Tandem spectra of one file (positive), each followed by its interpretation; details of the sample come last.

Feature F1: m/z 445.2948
(67.0544 22) C5H7+
(71.0493 9) C4H7O+
(81.0700 9) C6H9+
(85.0648 79) C5H9O+
(95.0492 20) C6H7O+
(95.0856 10) C7H11+
(97.0649 12) C6H9O+
(109.0648 9) C7H9O+
(113.0597 72) C6H9O2+
(143.0858 10) C11H11+
(173.0961 8) C12H13O+
(249.1642 9)
(265.1583 15)
(267.1745 91) C19H23O+
(268.1782 13)
(271.0601 23)
(285.1851 25) C19H25O2+
(295.2053 12) C21H27O+
(297.2213 63) C21H29O+
(298.2247 9)
(351.2318 21) C24H31O2+ (C3H10O3 lost)
(369.2423 22) C24H33O3+ (C3H8O2 lost)
(391.2623 27) C27H35O2+ (3 H2O lost)
(409.2733 83) C27H37O3+ (2 H2O lost)
(410.2759 16)
(427.2838 86) C27H39O4+ (H2O lost)
(428.2868 19)
(445.2953 100) C27H41O5+ precursor
Call: The ion is C27H41O5+. Eluted at 5.6 min.

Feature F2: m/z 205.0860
(107.0492 5) C7H7O+ (C5H6O2 lost)
(119.0492 4) C8H7O+ (C4H6O2 lost)
(131.0856 6) C10H11+ (C2H2O3 lost)
(133.0649 3) C9H9O+ (C3H4O2 lost)
(135.0441 9) C8H7O2+ (C4H6O lost)
(141.0699 2) C11H9+ (CH2O2 + H2O lost)
(144.0569 4)
(145.0648 22) C10H9O+ (C2H4O2 lost)
(147.0441 12) C9H7O2+ (C3H6O lost)
(159.0805 19) C11H11O+ (CH2O2 lost)
(161.0597 8) C10H9O2+ (C2H4O lost)
(163.0753 6) C10H11O2+ (C2H2O lost)
(169.0643 4) C12H9O+ (2 H2O lost)
(187.0754 46) C12H11O2+ (H2O lost)
(188.0343 4)
(188.0791 3)
(205.0860 100) C12H13O3+ precursor
Call: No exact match. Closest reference: 8-hydroxy-3-(4-oxopentyl)-3,4-dihydroisochromen-1-one, CC(=O)CCCC1Cc2cccc(O)c2C(=O)O1 ([M+H-H2O]+ 231.1016), shifted by -26.0157 (-C2H2). 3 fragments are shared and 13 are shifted. That gives C12H13O3+. The link is tentative. Eluted at 5.5 min.

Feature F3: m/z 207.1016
(84.9597 8)
(133.0649 33) C9H9O+ (C3H6O2 lost)
(135.0441 100) C8H7O2+ (C4H8O lost)
(136.0475 5)
(143.0856 4) C11H11+ (CH2O2 + H2O lost)
(145.0648 9) C10H9O+ (C2H6O2 lost)
(147.0440 5) C9H7O2+ (C3H8O lost)
(147.0805 6) C10H11O+ (C2H4O2 lost)
(147.1168 7)
(161.0961 20) C11H13O+ (CH2O2 lost)
(167.1067 7)
(171.0804 12) C12H11O+ (2 H2O lost)
(189.0912 10) C12H13O2+ (H2O lost)
(207.1019 8) C12H15O3+ precursor
Call: The ion is C12H15O3+. Eluted at 5.5 min.
Possible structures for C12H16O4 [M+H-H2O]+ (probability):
- 1-(1,3-Dihydro-4-hydroxy-1-isobenzofuran, CC(O)C(O)CC1OCc2c(O)cccc21: 10%
- other: 90%

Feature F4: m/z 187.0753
(57.0702 3)
(102.0550 2)
(102.0914 2)
(131.0856 9) C10H11+ (C2O2 lost)
(141.0699 4) C11H9+ (CH2O2 lost)
(144.0570 6) C10H8O+•
(145.0648 12) C10H9O+ (C2H2O lost)
(159.0805 53) C11H11O+ (CO lost)
(160.0839 4)
(169.0647 3) C12H9O+ (H2O lost)
(187.0754 100) C12H11O2+ precursor
Call: The ion is C12H11O2+. Eluted at 5.5 min.

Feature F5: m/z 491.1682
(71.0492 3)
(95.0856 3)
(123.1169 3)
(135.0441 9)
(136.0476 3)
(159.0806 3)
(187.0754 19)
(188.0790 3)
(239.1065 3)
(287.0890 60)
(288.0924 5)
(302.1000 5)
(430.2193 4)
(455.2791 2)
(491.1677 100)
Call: Unknown. Eluted at 5.5 min.

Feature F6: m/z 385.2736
(81.0699 88) C6H9+
(83.0491 25) C5H7O+
(93.0699 68) C7H9+
(95.0855 90) C7H11+
(105.0699 35) C8H9+
(107.0855 100) C8H11+
(109.1012 65) C8H13+
(119.0855 51) C9H11+
(121.1012 69) C9H13+
(123.1168 34) C9H15+
(133.1012 36) C10H13+
(135.1169 57) C10H15+
(145.1012 34) C11H13+
(147.1169 38) C11H15+
(149.1325 58) C11H17+
(151.0753 28) C9H11O2+
(157.1013 24) C12H13+
(159.1169 43) C12H15+
(161.1325 29) C12H17+
(163.1480 31) C12H19+
(173.1326 25) C13H17+
(185.1325 36) C14H17+
(213.1276 25) C15H17O+
(215.1793 44) C16H23+
(231.1380 36) C15H19O2+
(349.2523 24) C25H33O+ (2 H2O lost)
(367.2629 48) C25H35O2+ (H2O lost)
(385.2734 85) C25H37O3+ precursor
Call: The ion is C25H37O3+. Likely class: Prenol lipids. Eluted at 5.6 min.

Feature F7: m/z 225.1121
(85.0648 3) C5H9O+
(105.0699 3) C8H9+
(109.0648 4) C7H9O+
(111.0805 2) C7H11O+
(113.0597 43) C6H9O2+
(119.0856 2) C9H11+
(123.0804 3) C8H11O+
(133.0648 15) C9H9O+ (C3H8O3 lost)
(135.0441 42) C8H7O2+ (C4H10O2 lost)
(136.0473 2)
(137.0597 3) C8H9O2+ (C4H8O2 lost)
(137.0961 4) C9H13O+ (C3H4O3 lost)
(139.0754 17) C8H11O2+ (C4H6O2 lost)
(145.0648 5) C10H9O+ (C2H8O3 lost)
(147.0805 6) C10H11O+ (C2H6O3 lost)
(151.0755 2) C9H11O2+ (C3H6O2 lost)
(152.0832 4)
(161.0961 7) C11H13O+ (CH2O2 + H2O lost)
(165.0910 15) C10H13O2+ (C2H4O2 lost)
(167.0703 7) C9H11O3+ (C3H6O lost)
(171.0804 7) C12H11O+ (3 H2O lost)
(179.1067 8) C11H15O2+ (CH2O2 lost)
(183.1017 6) C10H15O3+ (C2H2O lost)
(184.0967 20)
(189.0911 5) C12H13O2+ (2 H2O lost)
(206.0894 2)
(207.1017 15) C12H15O3+ (H2O lost)
(225.1119 100) C12H17O4+ precursor
Call: The ion is C12H17O4+. Eluted at 5.6 min.

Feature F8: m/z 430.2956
(95.0855 5) C7H11+
(107.0855 5) C8H11+
(131.0856 8)
(133.0284 7)
(145.1011 6) C11H13+
(161.1324 11) C12H17+
(163.1481 6) C12H19+
(170.1176 28) C9H16NO2+
(182.1176 27) C10H16NO2+
(196.0965 7) C10H14NO3+
(196.1334 7) C11H18NO2+
(213.1639 7) C16H21+
(214.1074 100) C10H16NO4+
(215.1109 6)
(225.1637 6) C17H21+
(231.1380 13)
(253.1954 7)
(269.1900 8)
(271.2057 15)
(316.2270 8) C20H30NO2+
(340.2268 11) C22H30NO2+ (C4H10O2 lost)
(358.2376 12) C22H32NO3+ (C4H8O lost)
(384.2899 5) C25H38NO2+ (CH2O2 lost)
(388.2847 5) C24H38NO3+ (C2H2O lost)
(394.2740 18) C26H36NO2+ (2 H2O lost)
(412.2845 87) C26H38NO3+ (H2O lost)
(413.2892 17)
(430.2953 16) C26H40NO4+ precursor
Call: Level 3: C26H39NO4 | [M+H]+ | CCC(C)c1c(O)c(C(=O)C2C3C(C)CC(C)CC3C=CC2C2(C)OC2C)c(O)n1C or isomer. Eluted at 5.6 min.

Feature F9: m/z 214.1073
(57.0702 10) C4H9+
(85.0648 6) C5H9O+
(86.0964 6) C5H12N+
(172.0968 100) C8H14NO3+ (C2H2O lost)
(173.1002 5)
(214.1078 23) C10H16NO4+ precursor
Call: The ion is C10H16NO4+. Eluted at 5.4 min.

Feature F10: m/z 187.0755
(57.0702 4)
(85.0285 2) C4H5O2+
(88.0216 2)
(102.0550 3)
(102.0914 4)
(131.0856 9) C10H11+ (C2O2 lost)
(141.0699 5) C11H9+ (CH2O2 lost)
(144.0570 7) C10H8O+•
(145.0648 16) C10H9O+ (C2H2O lost)
(159.0805 47) C11H11O+ (CO lost)
(160.0840 4)
(169.0645 4) C12H9O+ (H2O lost)
(187.0754 100) C12H11O2+ precursor
Call: The ion is C12H11O2+. Eluted at 5.7 min.

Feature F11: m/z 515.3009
(69.0701 16) C5H9+
(81.0699 22) C6H9+
(83.0855 30) C6H11+
(95.0856 18) C7H11+
(99.0441 21) C5H7O2+
(109.0648 27) C7H9O+
(111.0804 15) C7H11O+
(135.0441 96) C8H7O2+
(137.0598 59) C8H9O2+
(149.0598 73) C9H9O2+
(161.0597 18) C10H9O2+
(165.1274 22) C11H17O+
(171.1380 85) C10H19O2+
(175.0963 15) C8H15O4+
(183.0805 16) C13H11O+
(187.0754 57) C12H11O2+
(197.0959 15) C14H13O+
(203.0706 24) C12H11O3+
(205.0862 60) C12H13O3+
(223.0961 51) C12H15O4+
(236.1497 19)
(255.1378 25) C17H19O2+
(271.1693 24) C18H23O2+
(293.2113 100) C18H29O3+
(327.1953 47) C21H27O3+
(479.2794 20) C30H39O5+ (2 H2O lost)
(497.2914 31) C30H41O6+ (H2O lost)
(515.2978 69) C30H43O7+ precursor
Call: Tentative composition C30H43O7+. Eluted at 5.5 min.

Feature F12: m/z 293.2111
(55.0546 21) C4H7+
(67.0544 20) C5H7+
(69.0700 34) C5H9+
(79.0543 24) C6H7+
(81.0699 28) C6H9+
(83.0856 31) C6H11+
(93.0699 31) C7H9+
(95.0492 35) C6H7O+
(95.0856 25) C7H11+
(105.0700 17) C8H9+
(107.0492 59) C7H7O+
(107.0856 21) C8H11+
(109.0649 21) C7H9O+
(111.0806 19) C7H11O+
(121.1012 29) C9H13+
(133.1012 18) C10H13+
(137.0598 25) C8H9O2+
(145.1013 22) C11H13+
(159.1168 17) C12H15+
(163.1118 100) C11H15O+
(173.1325 18) C13H17+
(175.0970 17)
(209.1173 18) C12H17O3+ (C6H12 lost)
(229.1951 35) C17H25+ (CH2O2 + H2O lost)
(257.0810 43)
(257.1899 19) C18H25O+ (2 H2O lost)
(275.2006 89) C18H27O2+ (H2O lost)
(293.2114 68) C18H29O3+ precursor
Call: The ion is C18H29O3+. Eluted at 5.5 min.

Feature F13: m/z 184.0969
(55.0546 2) C4H7+
(67.0544 3) C5H7+
(72.0808 3) C4H10N+
(81.0699 5) C6H9+
(83.0491 3) C5H7O+
(93.0699 3) C7H9+ (C2H5NO3 lost)
(95.0491 2) C6H7O+ (C3H7NO2 lost)
(95.0855 3) C7H11+ (C2H3NO3 lost)
(97.0648 4) C6H9O+ (C3H5NO2 lost)
(111.0441 6) C6H7O2+ (C3H7NO lost)
(111.0805 3) C7H11O+ (C2H3NO2 lost)
(119.0858 2)
(121.0649 3) C8H9O+ (CH5NO2 lost)
(121.1012 5)
(123.0441 6) C7H7O2+ (C2H7NO lost)
(124.0758 2) C7H10NO+ (C2H4O2 lost)
(125.0598 29) C7H9O2+ (C2H5NO lost)
(139.0754 39) C8H11O2+ (CH3NO lost)
(141.0549 3) C7H9O3+ (C2H5N lost)
(142.0497 5) C6H8NO3+ (C3H6 lost)
(142.0863 4) C7H12NO2+ (C2H2O lost)
(143.0853 2)
(157.0860 6) C8H13O3+ (HCN lost)
(165.0910 6)
(166.0856 9) C9H12NO2+ (H2O lost)
(167.0703 24) C9H11O3+ (NH3 lost)
(167.1067 3)
(184.0965 100) C9H14NO3+ precursor
Call: Ion C9H14NO3+, likely [M+H]+ of C9H13NO3; structure open. Eluted at 5.4 min.
Possible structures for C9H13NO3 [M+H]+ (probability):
- 3-Aipta, CC(=O)C1=C(O)C(C(C)C)NC1=O: 20%
- other: 80%

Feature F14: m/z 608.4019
(58.0654 28) C3H8N+
(69.0699 5) C5H9+
(70.0651 6) C4H8N+
(86.0599 16) C4H8NO+
(100.1120 22) C6H14N+
(114.0549 57) C5H8NO2+
(157.0970 42) C7H13N2O2+
(166.1224 6) C10H16NO+
(175.1076 16) C7H15N2O3+
(182.1175 6) C10H16NO2+
(184.1331 4) C10H18NO2+
(186.1124 5) C9H16NO3+
(194.1174 100) C11H16NO2+
(195.1208 6)
(212.1279 12) C11H18NO3+
(213.1595 15) C11H21N2O2+
(224.1642 4) C13H22NO2+
(255.1701 6) C13H23N2O3+
(271.1650 13) C13H23N2O4+
(283.1648 5) C14H23N2O4+
(340.2225 8) C17H30N3O4+
(368.2541 9) C19H34N3O4+
(453.3065 48) C23H41N4O5+
(454.3095 7)
(481.3015 44) C24H41N4O6+
(482.3047 7)
(608.4012 27) C31H54N5O7+ precursor
Call: The ion is C31H54N5O7+. Likely class: Peptidomimetics. Eluted at 5.7 min.

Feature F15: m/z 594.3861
(58.0654 20) C3H8N+
(70.0652 7) C4H8N+
(114.0550 10) C5H8NO2+
(126.1277 4) C8H16N+
(157.0971 31) C7H13N2O2+
(166.1225 8) C10H16NO+
(175.1077 14) C7H15N2O3+
(182.1176 4) C10H16NO2+
(184.1332 5) C10H18NO2+
(186.1125 5) C9H16NO3+
(194.1176 100) C11H16NO2+
(195.1209 6)
(199.1441 6) C10H19N2O2+
(212.1281 15) C11H18NO3+
(255.1702 6) C13H23N2O3+
(271.1652 11) C13H23N2O4+
(279.2063 6) C16H27N2O2+
(283.1652 7) C14H23N2O4+
(340.2227 9) C17H30N3O4+
(368.2553 14) C19H34N3O4+
(453.3069 63) C23H41N4O5+
(454.3100 10)
(481.3007 44) C24H41N4O6+
(482.3037 7)
(566.3907 29) C29H52N5O6+ (CO lost)
(567.3936 6)
(594.3862 46) C30H52N5O7+ precursor
Call: Ion C30H52N5O7+, likely [M+H]+ of C30H51N5O7; structure open. Likely class: Peptidomimetics. Eluted at 5.4 min.
Possible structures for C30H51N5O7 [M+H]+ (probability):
- Destruxin B, CCC(C)C1N=C(O)C2CCCN2C(=O)C(CC(C)C)OC(=O)CCN=C(O)C(C)N(C)C(=O)C(C(C)C)N(C)C1=O: 11%
- Bursaphelocide-B, CCC(C)C1N=C(O)C2CCCN2C(=O)C(C(C)CC)OC(=O)CCN=C(O)C(C)N(C)C(=O)C(C(C)C)N(C)C1=O: 4%
- other: 85%

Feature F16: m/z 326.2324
(62.0604 10)
(67.0544 10) C5H7+
(69.0700 9) C5H9+
(81.0336 25) C5H5O+
(81.0700 18) C6H9+
(83.0856 11) C6H11+
(93.0699 11) C7H9+
(95.0855 100) C7H11+
(98.9842 13)
(99.0805 13) C6H11O+
(107.0856 8) C8H11+
(109.0648 24) C7H9O+
(113.0961 78) C7H13O+
(119.0857 9) C9H11+
(121.1013 13) C9H13+
(135.1169 11) C10H15+
(137.0598 63) C8H9O2+
(138.0632 7)
(163.1117 8) C11H15O+
(165.0908 12) C10H13O2+
(183.1018 17) C10H15O3+
(191.1067 34)
(209.1172 79) C12H17O3+
(210.1207 18)
(255.1742 9) C18H23O+ (H9NO3 lost)
(273.1850 20) C18H25O2+ (2 H2O + NH3 lost)
(291.1956 29) C18H27O3+ (H2O + NH3 lost)
(309.2065 63) C18H29O4+ (NH3 lost)
Call: The ion is C18H32NO4+. Eluted at 5.5 min.

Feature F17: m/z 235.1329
(105.0699 11) C8H9+
(117.0699 5) C9H9+
(119.0856 15) C9H11+
(123.0804 7) C8H11O+
(131.0856 13) C10H11+
(133.1013 10) C10H13+
(139.0390 9) C7H7O3+ (C7H12 lost)
(142.0778 13) C11H10+•
(144.0934 11) C11H12+•
(147.0805 9) C10H11O+ (C4H8O2 lost)
(147.1169 20) C11H15+ (C3H4O3 lost)
(157.1012 28) C12H13+ (C2H6O3 lost)
(159.1169 42) C12H15+ (C2H4O3 lost)
(161.0961 13) C11H13O+ (C3H6O2 lost)
(175.0760 6) C11H11O2+ (C3H8O lost)
(175.1118 36) C12H15O+ (C2H4O2 lost)
(176.1195 16) C12H16O+•
(179.1067 8) C11H15O2+ (C3H4O lost)
(185.0961 24) C13H13O+ (CH6O2 lost)
(189.0915 5) C12H13O2+ (C2H6O lost)
(189.1274 32) C13H17O+ (CH2O2 lost)
(191.1431 21) C13H19O+ (CO2 lost)
(193.1224 14) C12H17O2+ (C2H2O lost)
(203.1067 29) C13H15O2+ (CH4O lost)
(207.1380 11) C13H19O2+ (CO lost)
(217.0862 11)
(217.1218 8) C14H17O2+ (H2O lost)
(235.1328 100) C14H19O3+ precursor
Call: The ion is C14H19O3+. Likely class: Pyrans. Eluted at 5.6 min.

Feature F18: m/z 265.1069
(81.0700 6) C6H9+
(83.0492 22) C5H7O+
(95.0855 7) C7H11+
(99.0442 7) C5H7O2+
(131.0858 4) C10H11+
(135.0442 11) C8H7O2+
(139.0391 80) C7H7O3+
(139.0751 6) C8H11O2+
(159.0804 7) C11H11O+
(167.0708 5) C9H11O3+ (C5H6O2 lost)
(168.0781 70) C9H12O3+•
(177.0911 5) C11H13O2+ (C3H4O3 lost)
(187.0754 6) C12H11O2+ (C2H6O3 lost)
(188.0829 5)
(191.1068 7) C12H15O2+ (C2H2O3 lost)
(203.1067 100) C13H15O2+ (CH2O3 lost)
(204.1099 7)
(219.1010 7) C13H15O3+ (CH2O2 lost)
(247.0964 32) C14H15O4+ (H2O lost)
(265.1074 97) C14H17O5+ precursor
Call: The ion is C14H17O5+. May be an in-source fragment. Eluted at 5.4 min.

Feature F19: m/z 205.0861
(107.0491 4) C7H7O+ (C5H6O2 lost)
(119.0492 3) C8H7O+ (C4H6O2 lost)
(131.0856 7) C10H11+ (C2H2O3 lost)
(133.0648 3) C9H9O+ (C3H4O2 lost)
(135.0441 9) C8H7O2+ (C4H6O lost)
(141.0699 2) C11H9+ (CH2O2 + H2O lost)
(144.0570 3)
(145.0648 18) C10H9O+ (C2H4O2 lost)
(145.1012 4)
(147.0441 11) C9H7O2+ (C3H6O lost)
(159.0804 18) C11H11O+ (CH2O2 lost)
(161.0598 6) C10H9O2+ (C2H4O lost)
(163.0754 5) C10H11O2+ (C2H2O lost)
(169.0647 4) C12H9O+ (2 H2O lost)
(187.0754 41) C12H11O2+ (H2O lost)
(188.0344 4)
(188.0791 3)
(205.0860 100) C12H13O3+ precursor
Call: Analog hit: 8-hydroxy-3-(4-oxopentyl)-3,4-dihydroisochromen-1-one | CC(=O)CCCC1Cc2cccc(O)c2C(=O)O1 | [M+H-H2O]+ | delta -26.0157 | -C2H2. 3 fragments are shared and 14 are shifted. That gives C12H13O3+. The link is tentative. Eluted at 5.7 min.

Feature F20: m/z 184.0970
(55.0546 2) C4H7+
(67.0543 3) C5H7+
(72.0809 3) C4H10N+
(81.0699 4) C6H9+
(83.0492 3) C5H7O+
(93.0699 3) C7H9+ (C2H5NO3 lost)
(95.0493 2) C6H7O+ (C3H7NO2 lost)
(95.0856 2) C7H11+ (C2H3NO3 lost)
(97.0649 4) C6H9O+ (C3H5NO2 lost)
(105.0336 17) C7H5O+ (C2H9NO2 lost)
(106.0369 2)
(111.0441 4) C6H7O2+ (C3H7NO lost)
(111.0805 2) C7H11O+ (C2H3NO2 lost)
(121.0649 3) C8H9O+ (CH5NO2 lost)
(121.1012 4)
(123.0441 6) C7H7O2+ (C2H7NO lost)
(123.0804 2) C8H11O+ (CH3NO2 lost)
(125.0598 27) C7H9O2+ (C2H5NO lost)
(139.0754 38) C8H11O2+ (CH3NO lost)
(141.0547 2) C7H9O3+ (C2H5N lost)
(142.0499 5) C6H8NO3+ (C3H6 lost)
(142.0866 4) C7H12NO2+ (C2H2O lost)
(157.0861 5) C8H13O3+ (HCN lost)
(165.0911 5)
(166.0858 10) C9H12NO2+ (H2O lost)
(167.0703 22) C9H11O3+ (NH3 lost)
(167.1063 2)
(184.0966 100) C9H14NO3+ precursor
Call: The ion is C9H14NO3+. Eluted at 5.6 min.

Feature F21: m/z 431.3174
(85.0648 7) C5H9O+
(107.0855 8) C8H11+
(109.1012 7) C8H13+
(113.0598 6) C6H9O2+
(119.0856 16) C9H11+
(121.1012 10) C9H13+
(133.0649 19) C9H9O+
(135.0805 7) C9H11O+
(145.1012 6) C11H13+
(147.1168 8) C11H15+
(157.1012 13) C12H13+
(159.1169 9) C12H15+
(161.1326 7) C12H17+
(170.1176 12)
(171.1178 6) C13H15+
(182.1177 11)
(214.1074 43)
(215.1109 10)
(253.1951 58) C19H25+
(254.1984 8)
(271.2058 100) C19H27O+
(272.2091 13)
(355.2626 10) C24H35O2+ (C3H8O2 lost)
(394.2741 6)
(412.2847 24)
(413.3030 45)
(414.3079 9)
(431.3149 22) C27H43O4+ precursor
Call: Ion C27H43O4+, likely [M+H]+ of C27H42O4; structure open. Likely class: Steroids and steroid derivatives. Eluted at 5.6 min.

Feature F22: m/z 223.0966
(75.0441 9) C3H7O2+
(107.0492 4) C7H7O+
(121.1012 5) C9H13+
(135.0441 27) C8H7O2+ (C4H8O2 lost)
(145.0648 16) C10H9O+ (C2H6O3 lost)
(147.0441 11) C9H7O2+ (C3H8O2 lost)
(149.0238 4) C8H5O3+ (C4H10O lost)
(149.0597 100) C9H9O2+ (C3H6O2 lost)
(150.0630 8)
(159.0805 11) C11H11O+ (CH2O2 + H2O lost)
(163.0754 5) C10H11O2+ (C2H4O2 lost)
(181.0859 9) C10H13O3+ (C2H2O lost)
(183.1016 7)
(187.0754 28) C12H11O2+ (2 H2O lost)
(205.0860 73) C12H13O3+ (H2O lost)
(206.0895 5)
(223.0960 16) C12H15O4+ precursor
Call: The ion is C12H15O4+. Eluted at 5.4 min.

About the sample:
Sample origin: Alternaria
Acquired on: Q Exactive
Method: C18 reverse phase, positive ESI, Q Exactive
Time: 3 weeks
Material: fungal culture extract
Extract: ethyl acetate
Dataset: Chemical and Genetic Fungal Diversity
